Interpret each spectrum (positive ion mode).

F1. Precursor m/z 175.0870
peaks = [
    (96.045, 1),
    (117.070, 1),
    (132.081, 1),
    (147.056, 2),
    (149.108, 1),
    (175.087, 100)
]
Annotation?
The ion is C10H11N2O+. Estimated probability 0.95. Retention 166 s.
Structure candidates for C10H10N2O [M+H]+, most likely first: 2,3-dihydro-1H-pyrazolo[1,2-a]indazol-5-one, O=c1c2ccccc2n2n1CCC2: 15% | 1,3-diazatricyclo[6.3.1.04,12]dodeca-4,6,8(12)-trien-2-one, O=c1[nH]c2cccc3c2n1CCC3: 7% | something else: 78%
Peaks: 96.045 = C5H6NO+ (loss of C5H5N) | 117.070 = C9H9+ (loss of CH2N2O) | 132.081 = C9H10N+ (loss of HNCO) | 147.056 = C8H7N2O+ (loss of C2H4) | 175.087 = C10H11N2O+ (precursor)

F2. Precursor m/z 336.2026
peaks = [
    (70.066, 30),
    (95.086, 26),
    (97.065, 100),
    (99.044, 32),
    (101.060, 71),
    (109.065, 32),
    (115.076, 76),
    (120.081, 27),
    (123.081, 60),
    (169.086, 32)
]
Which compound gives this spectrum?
The ion is C15H30NO7+. Estimated probability 0.91. Retention 166 s.
Peaks: 95.086 = C7H11+ | 97.065 = C6H9O+ | 99.044 = C5H7O2+ | 101.060 = C5H9O2+ | 109.065 = C7H9O+ | 115.076 = C6H11O2+ | 123.081 = C8H11O+ | 169.086 = C9H13O3+ (loss of C6H17NO4)

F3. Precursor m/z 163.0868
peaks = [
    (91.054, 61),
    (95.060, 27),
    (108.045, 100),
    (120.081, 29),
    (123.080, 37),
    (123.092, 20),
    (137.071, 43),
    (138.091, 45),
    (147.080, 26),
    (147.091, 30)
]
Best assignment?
The ion is C9H11N2O+. Estimated probability 0.98. Retention 167 s.
Peaks: 91.054 = C7H7+ (loss of C2H4N2O) | 95.060 = C5H7N2+ (loss of C4H4O) | 108.045 = C6H6NO+ (loss of C3H5N) | 120.081 = C8H10N+ (loss of HNCO) | 123.080 = C8H11O+ (loss of CN2) | 137.071 = C7H9N2O+ (loss of C2H2)

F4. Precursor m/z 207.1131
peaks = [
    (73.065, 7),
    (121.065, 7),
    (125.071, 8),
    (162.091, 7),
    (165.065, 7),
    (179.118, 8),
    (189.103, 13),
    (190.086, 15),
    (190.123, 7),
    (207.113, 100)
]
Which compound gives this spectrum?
The ion is C11H15N2O2+. Estimated probability 0.99. Retention 168 s.
Peaks: 73.065 = C4H9O+ (loss of C7H6N2O) | 121.065 = C8H9O+ (loss of C3H6N2O) | 125.071 = C6H9N2O+ (loss of C5H6O) | 162.091 = C10H12NO+ (loss of CH3NO) | 165.065 = C8H9N2O2+ (loss of C3H6) | 179.118 = C10H15N2O+ (loss of CO) | 189.103 = C11H13N2O+ (loss of H2O) | 190.086 = C11H12NO2+ (loss of NH3) | 207.113 = C11H15N2O2+ (precursor)

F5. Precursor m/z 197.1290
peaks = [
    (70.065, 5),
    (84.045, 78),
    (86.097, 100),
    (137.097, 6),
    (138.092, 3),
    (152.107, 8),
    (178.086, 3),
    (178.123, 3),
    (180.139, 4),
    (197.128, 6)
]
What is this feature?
The ion is C10H17N2O2+. Estimated probability 0.93. Retention 168 s.
Structure candidates, most likely first: N-(2-hydroxy-3-methylbutyl)-5-oxopyrrolidine-2-carboxamide, CC(C)C(O)CNC(=O)C1CCC(=O)N1 as [M+H-H2O]+: 6% | Fasoracetam, O=C1CCC(C(=O)N2CCCCC2)N1 as [M+H]+: 6% | N-(3-hydroxypentyl)-5-oxopyrrolidine-2-carboxamide, CCC(O)CCNC(=O)C1CCC(=O)N1 as [M+H-H2O]+: 3% | something else: 85%
Peaks: 70.065 = C4H8N+ (loss of C6H9NO2) | 84.045 = C4H6NO+ (loss of C6H11NO) | 86.097 = C5H12N+ (loss of C5H5NO2) | 137.097 = C9H13O+ (loss of CH4N2O) | 152.107 = C9H14NO+ (loss of CH3NO) | 197.128 = C10H17N2O2+ (precursor)

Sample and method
Species: Homo sapiens
MS platform: Q Exactive
Material: tooth crown (enamel and dentin)
Treatment: hydrogen peroxide bleaching
Method: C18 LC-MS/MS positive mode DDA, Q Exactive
Data set: phase 3 300 human teeth samples
Accession: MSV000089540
